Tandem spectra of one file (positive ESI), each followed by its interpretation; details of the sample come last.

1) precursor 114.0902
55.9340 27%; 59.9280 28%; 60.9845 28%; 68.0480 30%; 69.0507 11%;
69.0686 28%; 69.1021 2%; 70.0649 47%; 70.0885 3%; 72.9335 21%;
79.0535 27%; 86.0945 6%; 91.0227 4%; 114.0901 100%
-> C6H12NO+; most likely C6H11NO as [M+H]+. No structure assigned. Estimated probability 0.92. tR 19.9 min.
Possible structures for C6H11NO [M+H]+ (probability): 8% 2,4,5-trimethyl-2,5-dihydro-1,3-oxazole, CC1=NC(C)OC1C; 4% 1-amino-2,2-dimethylcyclopropane-1-carbaldehyde, CC1(C)CC1(N)C=O; 4% 5,6-dimethyl-3,6-dihydro-2H-1,4-oxazine, CC1=NCCOC1C; 84% not listed
Peaks: m/z 68.0480 C4H6N+ (C2H6O lost); m/z 69.0686 C5H9+ (CH3NO lost); m/z 70.0649 C4H8N+ (C2H4O lost); m/z 79.0535 C6H7+ (H2O + NH3 lost); m/z 114.0901 precursor

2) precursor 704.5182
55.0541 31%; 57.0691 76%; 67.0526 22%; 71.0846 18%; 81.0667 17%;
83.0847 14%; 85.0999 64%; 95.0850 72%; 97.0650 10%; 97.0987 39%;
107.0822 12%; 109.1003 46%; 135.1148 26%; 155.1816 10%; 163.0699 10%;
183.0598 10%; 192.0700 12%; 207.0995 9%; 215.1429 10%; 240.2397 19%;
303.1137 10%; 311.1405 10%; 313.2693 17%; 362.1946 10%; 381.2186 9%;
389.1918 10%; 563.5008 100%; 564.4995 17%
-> Lipid: PE 33:1 (C38H74NO8P, [M+H]+). Only the total of carbons and double bonds is known. tR 29.8 min.
Peaks: m/z 55.0541 C4H7+; m/z 57.0691 C4H9+; m/z 67.0526 C5H7+; m/z 71.0846 C5H11+; m/z 83.0847 C6H11+; m/z 85.0999 C6H13+; m/z 95.0850 C7H11+; m/z 97.0650 C6H9O+; m/z 109.1003 C8H13+; m/z 135.1148 C10H15+; m/z 207.0995 C12H15O3+; m/z 313.2693 C19H37O3+; m/z 362.1946 C20H28NO5+; m/z 563.5008 C36H67O4+

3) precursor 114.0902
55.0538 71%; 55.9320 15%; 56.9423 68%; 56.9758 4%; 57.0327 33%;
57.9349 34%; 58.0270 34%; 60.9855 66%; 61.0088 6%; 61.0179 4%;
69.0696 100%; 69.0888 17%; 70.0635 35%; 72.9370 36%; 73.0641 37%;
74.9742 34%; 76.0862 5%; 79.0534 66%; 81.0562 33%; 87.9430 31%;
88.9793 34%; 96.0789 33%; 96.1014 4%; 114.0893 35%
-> The ion is C6H12NO+. Estimated probability 0.99. tR 19.4 min.
Peaks: m/z 55.0538 C4H7+ (C2H5NO lost); m/z 57.0327 C3H5O+ (C3H7N lost); m/z 69.0696 C5H9+ (CH3NO lost); m/z 70.0635 C4H8N+ (C2H4O lost); m/z 73.0641 C4H9O+ (C2H3N lost); m/z 79.0534 C6H7+ (H2O + NH3 lost); m/z 96.0789 C6H10N+ (H2O lost); m/z 114.0893 precursor

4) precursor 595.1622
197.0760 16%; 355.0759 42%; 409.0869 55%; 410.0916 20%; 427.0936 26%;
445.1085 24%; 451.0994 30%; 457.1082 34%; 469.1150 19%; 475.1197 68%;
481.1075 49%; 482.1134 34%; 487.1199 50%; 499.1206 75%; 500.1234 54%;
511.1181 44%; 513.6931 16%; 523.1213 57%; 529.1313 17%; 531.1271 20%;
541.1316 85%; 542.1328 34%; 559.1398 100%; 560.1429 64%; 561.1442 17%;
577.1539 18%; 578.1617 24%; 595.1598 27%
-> The ion is C27H31O15+. Estimated probability 1.00. tR 21.2 min.
Peaks: m/z 355.0759 C19H15O7+; m/z 445.1085 C22H21O10+; m/z 451.0994 C24H19O9+; m/z 457.1082 C23H21O10+; m/z 469.1150 C17H25O15+; m/z 475.1197 C23H23O11+; m/z 481.1075 C25H21O10+; m/z 487.1199 C24H23O11+; m/z 499.1206 C25H23O11+ (C2H8O4 lost); m/z 511.1181 C26H23O11+ (CH8O4 lost); m/z 523.1213 C27H23O11+ (H8O4 lost); m/z 529.1313 C26H25O12+ (CH6O3 lost); m/z 531.1271 C22H27O15+ (C5H4 lost); m/z 541.1316 C27H25O12+ (3 H2O lost); m/z 559.1398 C27H27O13+ (2 H2O lost); m/z 577.1539 C27H29O14+ (H2O lost); m/z 578.1617 C27H30O14+•; m/z 595.1598 precursor

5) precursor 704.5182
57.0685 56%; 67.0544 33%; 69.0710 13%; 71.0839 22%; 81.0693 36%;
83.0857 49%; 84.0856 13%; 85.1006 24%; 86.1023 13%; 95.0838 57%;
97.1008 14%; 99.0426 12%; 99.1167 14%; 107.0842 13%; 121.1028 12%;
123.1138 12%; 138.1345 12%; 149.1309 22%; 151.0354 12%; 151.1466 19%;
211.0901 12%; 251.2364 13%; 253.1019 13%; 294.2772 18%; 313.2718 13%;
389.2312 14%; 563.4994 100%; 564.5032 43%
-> PE 33:1, C38H74NO8P, [M+H]+; phosphatidylethanolamine by its class-specific fragments. Only the total of carbons and double bonds is known. tR 30.3 min.
Peaks: m/z 57.0685 C4H9+; m/z 67.0544 C5H7+; m/z 71.0839 C5H11+; m/z 81.0693 C6H9+; m/z 83.0857 C6H11+; m/z 85.1006 C6H13+; m/z 95.0838 C7H11+; m/z 97.1008 C7H13+; m/z 99.0426 C5H7O2+; m/z 99.1167 C7H15+; m/z 107.0842 C8H11+; m/z 149.1309 C11H17+; m/z 151.1466 C11H19+; m/z 251.2364 C17H31O+; m/z 294.2772 C19H36NO+; m/z 313.2718 C19H37O3+; m/z 563.4994 C36H67O4+

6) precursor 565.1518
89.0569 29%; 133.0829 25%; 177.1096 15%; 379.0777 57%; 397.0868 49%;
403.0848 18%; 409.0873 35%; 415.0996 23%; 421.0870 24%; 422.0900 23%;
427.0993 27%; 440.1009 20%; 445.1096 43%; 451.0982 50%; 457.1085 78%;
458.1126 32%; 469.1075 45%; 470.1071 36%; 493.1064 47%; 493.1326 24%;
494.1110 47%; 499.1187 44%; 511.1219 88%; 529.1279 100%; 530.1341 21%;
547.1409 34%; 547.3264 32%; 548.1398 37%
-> Isoschaftoside, O=c1cc(-c2ccc(O)cc2)oc2c(C3OC(CO)C(O)C(O)C3O)c(O)c(C3OCC(O)C(O)C3O)c(O)c12 or a close isomer (C26H28O14, [M+H]+). Estimated probability 0.95. tR 21.2 min.
Peaks: m/z 177.1096 C8H17O4+; m/z 397.0868 C21H17O8+; m/z 403.0848 C16H19O12+; m/z 415.0996 C21H19O9+; m/z 421.0870 C23H17O8+; m/z 427.0993 C22H19O9+; m/z 445.1096 C22H21O10+; m/z 451.0982 C24H19O9+; m/z 457.1085 C23H21O10+; m/z 469.1075 C24H21O10+ (C2H8O4 lost); m/z 493.1064 C26H21O10+ (H8O4 lost); m/z 493.1326 C23H25O12+ (C3H4O2 lost); m/z 499.1187 C25H23O11+ (CH6O3 lost); m/z 511.1219 C26H23O11+ (3 H2O lost); m/z 529.1279 C26H25O12+ (2 H2O lost); m/z 547.1409 C26H27O13+ (H2O lost)

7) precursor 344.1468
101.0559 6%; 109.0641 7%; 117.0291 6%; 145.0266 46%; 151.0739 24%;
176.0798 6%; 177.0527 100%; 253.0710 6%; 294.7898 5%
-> The ion is C19H22NO5+. Class: Cinnamic acids and derivatives. Estimated probability 1.00. tR 23.7 min.
Peaks: m/z 109.0641 C7H9O+; m/z 145.0266 C9H5O2+; m/z 151.0739 C9H11O2+; m/z 177.0527 C10H9O3+

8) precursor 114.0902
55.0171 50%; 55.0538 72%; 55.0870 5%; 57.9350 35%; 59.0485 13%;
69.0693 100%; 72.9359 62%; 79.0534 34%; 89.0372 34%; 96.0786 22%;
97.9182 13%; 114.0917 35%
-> The ion is C6H12NO+. Estimated probability 1.00. tR 23.4 min.
Peaks: m/z 55.0171 C3H3O+ (C3H9N lost); m/z 55.0538 C4H7+ (C2H5NO lost); m/z 59.0485 C3H7O+ (C3H5N lost); m/z 69.0693 C5H9+ (CH3NO lost); m/z 79.0534 C6H7+ (H2O + NH3 lost); m/z 114.0917 precursor

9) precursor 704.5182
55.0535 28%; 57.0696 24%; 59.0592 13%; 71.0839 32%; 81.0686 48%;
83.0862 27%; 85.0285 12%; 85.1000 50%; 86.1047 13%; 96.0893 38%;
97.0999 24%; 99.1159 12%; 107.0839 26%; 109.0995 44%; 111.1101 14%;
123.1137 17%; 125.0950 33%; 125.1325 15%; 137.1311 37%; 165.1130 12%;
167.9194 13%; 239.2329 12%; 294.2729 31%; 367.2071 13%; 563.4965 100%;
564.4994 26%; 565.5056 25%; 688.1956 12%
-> phosphatidylethanolamine; PE 33:1; C38H74NO8P; [M+H]+. Only the total of carbons and double bonds is known. tR 30.5 min.
Peaks: m/z 55.0535 C4H7+; m/z 57.0696 C4H9+; m/z 71.0839 C5H11+; m/z 81.0686 C6H9+; m/z 85.0285 C4H5O2+; m/z 85.1000 C6H13+; m/z 97.0999 C7H13+; m/z 99.1159 C7H15+; m/z 107.0839 C8H11+; m/z 109.0995 C8H13+; m/z 125.0950 C8H13O+; m/z 125.1325 C9H17+; m/z 137.1311 C10H17+; m/z 165.1130 C10H15NO+•; m/z 563.4965 C36H67O4+

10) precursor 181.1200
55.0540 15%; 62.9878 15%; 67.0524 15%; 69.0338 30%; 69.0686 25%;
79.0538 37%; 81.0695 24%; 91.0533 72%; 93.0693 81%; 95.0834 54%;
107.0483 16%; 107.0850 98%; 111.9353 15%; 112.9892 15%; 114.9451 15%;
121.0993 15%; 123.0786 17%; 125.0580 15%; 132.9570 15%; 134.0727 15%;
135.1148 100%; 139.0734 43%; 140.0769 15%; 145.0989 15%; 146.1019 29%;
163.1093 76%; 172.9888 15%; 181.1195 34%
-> C11H17O2+; most likely C11H16O2 as [M+H]+. No structure assigned. Estimated probability 0.93. tR 25.7 min.
Possible structures for C11H16O2 [M+H]+ (probability): 13% Dihydroactinidiolide, CC1(C)CCCC2(C)OC(=O)C=C12; 87% not listed
Peaks: m/z 55.0540 C4H7+; m/z 69.0338 C4H5O+; m/z 69.0686 C5H9+; m/z 79.0538 C6H7+; m/z 81.0695 C6H9+; m/z 91.0533 C7H7+ (C4H10O2 lost); m/z 93.0693 C7H9+ (C4H8O2 lost); m/z 107.0483 C7H7O+ (C4H10O lost); m/z 107.0850 C8H11+ (C3H6O2 lost); m/z 121.0993 C9H13+ (C2H4O2 lost); m/z 123.0786 C8H11O+ (C3H6O lost); m/z 125.0580 C7H9O2+ (C4H8 lost); m/z 135.1148 C10H15+ (CH2O2 lost); m/z 139.0734 C8H11O2+ (C3H6 lost); m/z 163.1093 C11H15O+ (H2O lost); m/z 181.1195 precursor

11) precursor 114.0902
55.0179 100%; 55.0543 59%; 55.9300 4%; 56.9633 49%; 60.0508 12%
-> The ion is C6H12NO+. Estimated probability 1.00. tR 27.6 min.
Peaks: m/z 55.0179 C3H3O+ (C3H9N lost); m/z 55.0543 C4H7+ (C2H5NO lost)

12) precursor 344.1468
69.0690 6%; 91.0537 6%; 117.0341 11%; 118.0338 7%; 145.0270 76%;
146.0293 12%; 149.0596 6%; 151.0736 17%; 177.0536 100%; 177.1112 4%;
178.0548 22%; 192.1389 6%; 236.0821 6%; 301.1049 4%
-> The ion is C19H22NO5+. Class: Cinnamic acids and derivatives. Estimated probability 1.00. tR 23.1 min.
Peaks: m/z 69.0690 C5H9+; m/z 91.0537 C7H7+; m/z 145.0270 C9H5O2+; m/z 151.0736 C9H11O2+; m/z 177.0536 C10H9O3+; m/z 301.1049 C17H17O5+ (C2H5N lost)

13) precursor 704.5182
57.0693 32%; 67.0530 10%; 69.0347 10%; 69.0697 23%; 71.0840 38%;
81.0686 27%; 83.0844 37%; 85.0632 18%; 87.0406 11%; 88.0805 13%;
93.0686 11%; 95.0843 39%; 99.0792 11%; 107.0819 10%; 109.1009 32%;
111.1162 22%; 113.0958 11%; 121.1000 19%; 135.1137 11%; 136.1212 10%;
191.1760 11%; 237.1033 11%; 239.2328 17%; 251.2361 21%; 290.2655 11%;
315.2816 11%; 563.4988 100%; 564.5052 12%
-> Lipid: PE 33:1 (C38H74NO8P, [M+H]+). Sum composition; the individual chains are not resolved. tR 29.3 min.
Peaks: m/z 57.0693 C4H9+; m/z 67.0530 C5H7+; m/z 69.0697 C5H9+; m/z 71.0840 C5H11+; m/z 81.0686 C6H9+; m/z 83.0844 C6H11+; m/z 85.0632 C5H9O+; m/z 93.0686 C7H9+; m/z 95.0843 C7H11+; m/z 99.0792 C6H11O+; m/z 109.1009 C8H13+; m/z 111.1162 C8H15+; m/z 113.0958 C7H13O+; m/z 121.1000 C9H13+; m/z 251.2361 C17H31O+; m/z 290.2655 C16H36NO3+; m/z 563.4988 C36H67O4+

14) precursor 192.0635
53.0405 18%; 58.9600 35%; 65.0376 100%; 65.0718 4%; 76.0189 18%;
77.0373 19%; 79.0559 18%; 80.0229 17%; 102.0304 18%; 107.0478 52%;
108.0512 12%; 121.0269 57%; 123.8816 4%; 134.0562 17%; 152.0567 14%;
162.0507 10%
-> The ion is C10H10NO3+. Estimated probability 0.94. tR 25.6 min.
Peaks: m/z 65.0376 C5H5+; m/z 77.0373 C6H5+; m/z 107.0478 C7H7O+ (C3H3NO2 lost); m/z 121.0269 C7H5O2+ (C3H5NO lost)

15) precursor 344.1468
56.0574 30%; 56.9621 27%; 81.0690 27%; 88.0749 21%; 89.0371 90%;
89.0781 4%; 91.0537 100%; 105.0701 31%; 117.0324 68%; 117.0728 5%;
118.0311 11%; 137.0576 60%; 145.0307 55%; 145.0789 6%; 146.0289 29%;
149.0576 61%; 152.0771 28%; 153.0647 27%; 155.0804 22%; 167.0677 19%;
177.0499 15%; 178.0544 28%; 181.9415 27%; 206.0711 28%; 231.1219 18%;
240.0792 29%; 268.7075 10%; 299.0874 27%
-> C19H22NO5+; most likely C19H21NO5 as [M+H]+. No structure assigned. Estimated probability 0.90. tR 23.2 min.
Possible structures for C19H21NO5 [M+H]+ (probability): 18% n-feruloyl-3-methoxytyramine, COc1cc(C=CC(=O)NCCc2ccc(O)c(OC)c2)ccc1O; 4% COc1cc(C=CC(=O)NCC(OC)c2ccc(O)cc2)ccc1O; 3% COc1cc(C=CC(=O)NCCc2ccc(O)c(CO)c2)ccc1O; 75% not listed
Peaks: m/z 81.0690 C6H9+; m/z 88.0749 C4H10NO+; m/z 89.0371 C7H5+; m/z 91.0537 C7H7+; m/z 117.0324 C8H5O+; m/z 137.0576 C8H9O2+; m/z 149.0576 C9H9O2+; m/z 206.0711 C15H10O+•; m/z 240.0792 C18H10N+; m/z 299.0874 C17H15O5+ (C2H7N lost)

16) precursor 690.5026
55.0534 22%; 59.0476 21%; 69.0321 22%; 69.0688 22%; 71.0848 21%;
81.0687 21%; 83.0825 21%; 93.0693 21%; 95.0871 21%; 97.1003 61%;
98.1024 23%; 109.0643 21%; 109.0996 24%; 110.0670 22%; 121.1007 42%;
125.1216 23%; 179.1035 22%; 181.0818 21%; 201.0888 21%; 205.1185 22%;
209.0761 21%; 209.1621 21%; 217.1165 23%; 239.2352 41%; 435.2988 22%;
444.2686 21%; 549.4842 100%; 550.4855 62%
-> phosphatidylethanolamine; PE 32:1; C37H72NO8P; [M+H]+. Sum composition; the individual chains are not resolved. tR 29.4 min.
Peaks: m/z 55.0534 C4H7+; m/z 59.0476 C3H7O+; m/z 69.0321 C4H5O+; m/z 69.0688 C5H9+; m/z 71.0848 C5H11+; m/z 81.0687 C6H9+; m/z 93.0693 C7H9+; m/z 97.1003 C7H13+; m/z 109.0643 C7H9O+; m/z 109.0996 C8H13+; m/z 121.1007 C9H13+; m/z 201.0888 C13H13O2+; m/z 239.2352 C16H31O+; m/z 444.2686 C19H43NO8P+; m/z 549.4842 C35H65O4+

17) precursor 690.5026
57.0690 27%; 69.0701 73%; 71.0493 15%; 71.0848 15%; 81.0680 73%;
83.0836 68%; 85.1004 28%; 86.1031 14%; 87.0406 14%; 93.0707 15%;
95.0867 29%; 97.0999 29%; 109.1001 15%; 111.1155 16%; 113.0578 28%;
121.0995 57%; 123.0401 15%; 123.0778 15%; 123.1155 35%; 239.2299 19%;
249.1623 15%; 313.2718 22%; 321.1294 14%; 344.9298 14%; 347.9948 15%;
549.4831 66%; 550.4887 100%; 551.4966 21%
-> Lipid: PE 32:1 (C37H72NO8P, [M+H]+). tR 30.3 min.
Peaks: m/z 57.0690 C4H9+; m/z 69.0701 C5H9+; m/z 71.0493 C4H7O+; m/z 71.0848 C5H11+; m/z 85.1004 C6H13+; m/z 97.0999 C7H13+; m/z 109.1001 C8H13+; m/z 111.1155 C8H15+; m/z 113.0578 C6H9O2+; m/z 121.0995 C9H13+; m/z 123.1155 C9H15+; m/z 249.1623 C19H21+; m/z 313.2718 C19H37O3+; m/z 549.4831 C35H65O4+; m/z 550.4887 C31H69NO4P+; m/z 551.4966 C35H67O4+

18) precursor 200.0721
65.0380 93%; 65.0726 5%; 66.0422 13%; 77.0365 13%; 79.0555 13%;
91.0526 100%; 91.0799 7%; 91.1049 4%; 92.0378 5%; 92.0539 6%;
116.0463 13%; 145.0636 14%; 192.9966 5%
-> The ion is C9H14NO2S+. Estimated probability 0.96. tR 24.7 min.
Peaks: m/z 65.0380 C5H5+; m/z 91.0526 C7H7+

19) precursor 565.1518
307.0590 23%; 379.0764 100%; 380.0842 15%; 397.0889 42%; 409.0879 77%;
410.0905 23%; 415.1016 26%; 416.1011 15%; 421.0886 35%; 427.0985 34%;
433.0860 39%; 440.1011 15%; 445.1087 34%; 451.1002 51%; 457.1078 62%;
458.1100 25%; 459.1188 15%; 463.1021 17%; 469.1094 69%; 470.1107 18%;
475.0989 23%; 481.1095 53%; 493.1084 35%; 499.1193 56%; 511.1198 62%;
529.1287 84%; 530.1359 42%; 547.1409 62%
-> C26H28O14, [M+H]+: Isoschaftoside or an isomer (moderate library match). O=c1cc(-c2ccc(O)cc2)oc2c(C3OC(CO)C(O)C(O)C3O)c(O)c(C3OCC(O)C(O)C3O)c(O)c12 Ambiguous: Schaftoside (O=c1cc(-c2ccc(O)cc2)oc2c(C3OCC(O)C(O)C3O)c(O)c(C3OC(CO)C(O)C(O)C3O)c(O)c12) fits too. tR 20.9 min.
Peaks: m/z 307.0590 C18H11O5+; m/z 380.0842 C21H16O7+•; m/z 397.0889 C21H17O8+; m/z 415.1016 C21H19O9+; m/z 421.0886 C23H17O8+; m/z 427.0985 C22H19O9+; m/z 445.1087 C22H21O10+; m/z 451.1002 C24H19O9+; m/z 457.1078 C23H21O10+; m/z 463.1021 C18H23O14+; m/z 469.1094 C24H21O10+ (C2H8O4 lost); m/z 481.1095 C25H21O10+ (CH8O4 lost); m/z 493.1084 C26H21O10+ (H8O4 lost); m/z 499.1193 C25H23O11+ (CH6O3 lost); m/z 511.1198 C26H23O11+ (3 H2O lost); m/z 529.1287 C26H25O12+ (2 H2O lost); m/z 530.1359 C26H26O12+•; m/z 547.1409 C26H27O13+ (H2O lost)

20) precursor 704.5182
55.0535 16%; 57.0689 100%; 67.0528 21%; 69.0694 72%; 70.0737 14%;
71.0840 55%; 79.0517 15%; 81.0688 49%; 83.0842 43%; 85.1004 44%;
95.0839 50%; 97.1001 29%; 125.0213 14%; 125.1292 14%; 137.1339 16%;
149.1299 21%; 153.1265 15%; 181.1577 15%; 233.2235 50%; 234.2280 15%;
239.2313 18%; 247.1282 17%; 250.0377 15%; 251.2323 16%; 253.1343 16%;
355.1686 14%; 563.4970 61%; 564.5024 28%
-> Lipid: PE 33:1 (C38H74NO8P, [M+H]+). Only the total of carbons and double bonds is known. tR 30.0 min.
Peaks: m/z 55.0535 C4H7+; m/z 57.0689 C4H9+; m/z 67.0528 C5H7+; m/z 69.0694 C5H9+; m/z 71.0840 C5H11+; m/z 81.0688 C6H9+; m/z 83.0842 C6H11+; m/z 85.1004 C6H13+; m/z 95.0839 C7H11+; m/z 97.1001 C7H13+; m/z 125.0213 C6H5O3+; m/z 153.1265 C10H17O+; m/z 181.1577 C12H21O+; m/z 233.2235 C17H29+; m/z 563.4970 C36H67O4+

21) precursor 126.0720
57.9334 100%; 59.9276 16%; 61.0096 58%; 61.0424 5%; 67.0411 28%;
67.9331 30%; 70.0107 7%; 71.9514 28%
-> Unknown. tR 21.1 min.

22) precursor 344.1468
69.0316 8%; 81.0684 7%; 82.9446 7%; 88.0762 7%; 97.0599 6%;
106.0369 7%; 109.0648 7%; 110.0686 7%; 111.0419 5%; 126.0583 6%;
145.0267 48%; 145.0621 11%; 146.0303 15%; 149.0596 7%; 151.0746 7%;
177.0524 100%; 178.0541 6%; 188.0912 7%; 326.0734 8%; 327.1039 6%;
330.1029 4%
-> The ion is C19H22NO5+. Estimated probability 1.00. tR 23.2 min.
Peaks: m/z 81.0684 C6H9+; m/z 109.0648 C7H9O+; m/z 145.0267 C9H5O2+; m/z 151.0746 C9H11O2+; m/z 177.0524 C10H9O3+; m/z 188.0912 C8H14NO4+

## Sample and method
Source: Brachypodium distachyon
Mass spectrometer: 6520 Quadrupole Time-of-Flight LC/MS
Material: plant growth solution
Strain: Bd21 and SBW25
Data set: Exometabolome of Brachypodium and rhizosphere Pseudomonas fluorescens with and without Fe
Keywords: Grass, Pseudomonas, Iron deficiency, Phytosiderophore
MassIVE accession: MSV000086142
